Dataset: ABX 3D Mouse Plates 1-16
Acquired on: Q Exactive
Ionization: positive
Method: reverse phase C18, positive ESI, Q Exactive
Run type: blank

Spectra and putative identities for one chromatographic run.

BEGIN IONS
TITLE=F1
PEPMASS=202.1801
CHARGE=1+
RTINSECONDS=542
62.0605 18 C2H8NO+
85.0650 3 C5H9O+
102.0915 50 C5H12NO+
123.1170 3 C9H15+ (C2H9NO2 lost)
146.1178 2 C7H16NO2+ (C4H8 lost)
202.1805 100 precursor
END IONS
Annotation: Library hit: 4-Hydroxy-1-(2-hydroxyethyl)-2,2,6,6-tetramethylpiperidine; C11H23NO2; [M+H]+; CC1(C)CC(O)CC(C)(C)N1CCO.

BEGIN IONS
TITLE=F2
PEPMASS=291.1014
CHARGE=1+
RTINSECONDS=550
57.0704 8
62.9823 7
71.0859 7
85.1014 8
89.0599 26
121.0286 100
122.0319 5
133.0862 4
151.0968 5
197.0601 35 C13H9O2+ (C6H6O lost)
232.9802 4
259.1154 8
291.1015 52 precursor
END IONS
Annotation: C19H15O3+; most likely C19H14O3 as [M+H]+. No structure assigned. (p = 0.95).
Chance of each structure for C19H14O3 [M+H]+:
13% (4-hydroxyphenyl)-(4-phenoxyphenyl)methanone, O=C(c1ccc(O)cc1)c1ccc(Oc2ccccc2)cc1
10% (4-hydroxyphenyl)-[4-(4-hydroxyphenyl)phenyl]methanone, O=C(c1ccc(O)cc1)c1ccc(-c2ccc(O)cc2)cc1
5% (2-hydroxyphenyl)-(4-phenoxyphenyl)methanone, O=C(c1ccc(Oc2ccccc2)cc1)c1ccccc1O
3% (4-hydroxyphenyl)-(4-hydroxy-3-phenylphenyl)methanone, O=C(c1ccc(O)cc1)c1ccc(O)c(-c2ccccc2)c1
69% none of these

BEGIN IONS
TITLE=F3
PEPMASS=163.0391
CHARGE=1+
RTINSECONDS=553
55.0548 1
57.0704 3
62.9822 6
79.0545 2 C6H7+ (C3O3 lost)
89.0599 3
95.0493 4
105.0337 10 C7H5O+ (C2H2O2 lost)
107.0493 2 C7H7O+ (C2O2 lost)
116.9721 1
133.0286 16 C8H5O2+ (CH2O lost)
135.0443 12 C8H7O2+ (CO lost)
135.0804 1
145.0652 1
163.0393 100 precursor
END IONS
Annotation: Ion formula C9H7O3+; adduct and structure open. (p = 1.00)

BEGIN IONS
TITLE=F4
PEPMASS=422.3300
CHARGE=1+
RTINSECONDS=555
57.0705 11 C4H9+
62.9823 5
71.0859 20 C5H11+
149.0237 100 C8H5O3+
150.0271 5
167.0343 15 C8H7O4+
END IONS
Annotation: C25H44NO4+; most likely C25H40O4 as [M+NH4]+. No structure assigned. Likely class: Benzene and substituted derivatives. (p = 0.93)

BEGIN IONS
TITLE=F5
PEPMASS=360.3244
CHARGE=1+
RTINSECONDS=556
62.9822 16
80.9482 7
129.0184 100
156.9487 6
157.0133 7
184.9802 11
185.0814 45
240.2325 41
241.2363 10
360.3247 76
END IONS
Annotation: No confident match or formula.

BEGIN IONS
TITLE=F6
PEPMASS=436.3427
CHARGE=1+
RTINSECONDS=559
57.0704 12 C4H9+
62.9822 6
71.0859 18 C5H11+
113.0599 5 C6H9O2+
149.0236 100 C8H5O3+
167.0340 16 C8H7O4+
END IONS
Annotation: C26H46NO4+; most likely C26H42O4 as [M+NH4]+. No structure assigned. (p = 0.95)

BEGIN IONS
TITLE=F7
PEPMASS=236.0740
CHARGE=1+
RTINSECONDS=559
55.0548 7 C4H7+
57.0704 24 C4H9+
62.9822 25
69.0704 5 C5H9+
81.0702 7 C6H9+
83.0856 5 C6H11+
91.0540 5 C7H7+
95.0493 26 C6H7O+
103.9646 4
104.9931 5
116.0529 20 C5H10NS+
118.9719 15
121.1013 4 C9H13+
123.0427 6
132.9875 6
141.0007 50 C6H5O2S+ (C6H9N lost)
153.0287 6
165.0185 8
172.1158 21
174.0145 5
174.9992 4
179.1071 5
218.1177 8
218.1545 17
219.0479 100 C12H11O2S+ (NH3 lost)
220.0525 4
223.0650 5
236.0714 5
END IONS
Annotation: C12H14NO2S+; most likely C12H13NO2S as [M+H]+. No structure assigned. (p = 0.90)

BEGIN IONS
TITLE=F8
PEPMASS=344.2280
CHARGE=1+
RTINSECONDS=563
62.9823 4
87.0443 4 C4H7O2+
89.0599 100 C4H9O2+
133.0862 62 C6H13O3+
177.1126 15 C8H17O4+
240.2331 6
327.2016 26 C14H31O8+ (NH3 lost)
END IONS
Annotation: C14H30O8, seen as [M+NH4]+; assigned to heptaethylene glycol, OCCOCCOCCOCCOCCOCCOCCO. (p = 0.96).
Chance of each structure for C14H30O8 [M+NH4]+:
96% heptaethylene glycol, OCCOCCOCCOCCOCCOCCOCCO
4% none of these

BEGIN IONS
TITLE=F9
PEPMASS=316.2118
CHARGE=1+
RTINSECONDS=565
62.0605 7 C2H8NO+
81.0701 7 C6H9+
102.0915 100 C5H12NO+
115.0393 4 C5H7O3+
123.1170 24 C9H15+
128.1073 4 C7H14NO+
316.2124 40 precursor
END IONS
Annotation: C16H30NO5+; most likely C16H29NO5 as [M+H]+. No structure assigned. Likely class: Fatty Acyls. (p = 0.91).
Chance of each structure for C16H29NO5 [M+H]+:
11% COC(=O)CCC(=O)OCCN1C(C)(C)CC(O)CC1(C)C
3% CC1(C)CC(OC(=O)CCCC(=O)O)CC(C)(C)N1CCO (in silico)
3% COC(=O)CCC(=O)OC1CC(C)(C)N(CCO)C(C)(C)C1 (in silico)
83% none of these

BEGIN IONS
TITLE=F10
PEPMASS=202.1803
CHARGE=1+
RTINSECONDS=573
62.0605 18 C2H8NO+
85.0650 3 C5H9O+
102.0915 50 C5H12NO+
123.1170 3 C9H15+ (C2H9NO2 lost)
202.1805 100 precursor
END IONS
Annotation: C11H23NO2, seen as [M+H]+. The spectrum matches 4-Hydroxy-1-(2-hydroxyethyl)-2,2,6,6-tetramethylpiperidine, CC1(C)CC(O)CC(C)(C)N1CCO (MSI level 2).

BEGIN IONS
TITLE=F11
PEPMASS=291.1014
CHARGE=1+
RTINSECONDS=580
57.0705 6
62.9822 13
71.0859 6
85.1015 5
89.0599 23
121.0286 100
133.0861 4
151.0969 4
197.0600 36 C13H9O2+ (C6H6O lost)
232.9799 5
259.1154 9
291.1018 54 precursor
END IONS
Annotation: C19H15O3+; most likely C19H14O3 as [M+H]+. No structure assigned. (p = 0.95).
Chance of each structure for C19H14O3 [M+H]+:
13% (4-hydroxyphenyl)-(4-phenoxyphenyl)methanone, O=C(c1ccc(O)cc1)c1ccc(Oc2ccccc2)cc1
10% (4-hydroxyphenyl)-[4-(4-hydroxyphenyl)phenyl]methanone, O=C(c1ccc(O)cc1)c1ccc(-c2ccc(O)cc2)cc1
5% (2-hydroxyphenyl)-(4-phenoxyphenyl)methanone, O=C(c1ccc(Oc2ccccc2)cc1)c1ccccc1O
3% (4-hydroxyphenyl)-(4-hydroxy-3-phenylphenyl)methanone, O=C(c1ccc(O)cc1)c1ccc(O)c(-c2ccccc2)c1
69% none of these

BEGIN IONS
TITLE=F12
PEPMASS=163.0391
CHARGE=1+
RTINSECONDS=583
55.0548 1
57.0704 2
62.9822 9
79.0545 2 C6H7+ (C3O3 lost)
89.0598 2
95.0493 4
102.0914 1
105.0337 9 C7H5O+ (C2H2O2 lost)
107.0493 2 C7H7O+ (C2O2 lost)
107.0702 1
120.1022 1
133.0286 15 C8H5O2+ (CH2O lost)
135.0442 13 C8H7O2+ (CO lost)
135.0810 1
145.0653 1
163.0392 100 precursor
END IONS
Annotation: Ion formula C9H7O3+; adduct and structure open. (p = 1.00)

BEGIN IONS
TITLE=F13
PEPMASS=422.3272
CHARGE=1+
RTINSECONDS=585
57.0704 11 C4H9+
62.9823 8
71.0859 17 C5H11+
149.0237 100 C8H5O3+
167.0342 15 C8H7O4+
END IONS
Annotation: C25H44NO4+; most likely C25H40O4 as [M+NH4]+. No structure assigned. (p = 0.93)

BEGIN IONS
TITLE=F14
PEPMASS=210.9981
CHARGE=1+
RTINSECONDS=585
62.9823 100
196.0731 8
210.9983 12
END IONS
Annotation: No annotation.

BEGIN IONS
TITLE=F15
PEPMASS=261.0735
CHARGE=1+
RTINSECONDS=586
57.0704 17 C4H9+
62.9822 6
71.0859 13 C5H11+
113.0574 5 C4H10NaO2+
121.0287 5
149.0237 100 C8H5O3+
261.0735 38 precursor
END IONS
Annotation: C12H14NaO5+; most likely C12H14O5 as [M+Na]+. No structure assigned. Likely class: Benzene and substituted derivatives. (p = 0.98).
Chance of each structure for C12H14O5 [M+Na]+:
30% 2-butylperoxycarbonylbenzoic acid, CCCCOOC(=O)c1ccccc1C(=O)O
70% none of these

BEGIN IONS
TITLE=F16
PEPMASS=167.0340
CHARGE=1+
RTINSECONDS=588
95.0493 10 C6H7O+ (C2O3 lost)
113.0191 7
120.0810 7
121.0288 4
148.0760 6
149.0237 100 C8H5O3+ (H2O lost)
153.9372 5
END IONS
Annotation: Ion formula C8H7O4+; adduct and structure open. Possibly formed in the source. (p = 1.00)

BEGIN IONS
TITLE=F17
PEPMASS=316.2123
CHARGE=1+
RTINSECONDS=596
62.0605 5 C2H8NO+
81.0701 6 C6H9+
102.0915 100 C5H12NO+
115.0390 5 C5H7O3+
123.1170 24 C9H15+
316.2124 38 precursor
END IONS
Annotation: C16H30NO5+; most likely C16H29NO5 as [M+H]+. No structure assigned. (p = 0.90).
Chance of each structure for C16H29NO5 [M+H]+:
11% COC(=O)CCC(=O)OCCN1C(C)(C)CC(O)CC1(C)C
3% CC1(C)CC(OC(=O)CCCC(=O)O)CC(C)(C)N1CCO (in silico)
3% COC(=O)CCC(=O)OC1CC(C)(C)N(CCO)C(C)(C)C1 (in silico)
83% none of these

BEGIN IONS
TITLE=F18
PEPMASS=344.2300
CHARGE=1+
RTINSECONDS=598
62.9822 9
89.0599 100 C4H9O2+
121.0286 19
133.0862 76 C6H13O3+
177.1124 16 C8H17O4+
215.0706 16
240.2325 47
241.2355 14
327.2017 26 C14H31O8+ (NH3 lost)
END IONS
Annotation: heptaethylene glycol, OCCOCCOCCOCCOCCOCCOCCO or a close isomer (C14H30O8, [M+NH4]+). Likely class: Organooxygen compounds. (p = 0.94).
Chance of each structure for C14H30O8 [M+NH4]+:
46% heptaethylene glycol, OCCOCCOCCOCCOCCOCCOCCO
54% none of these
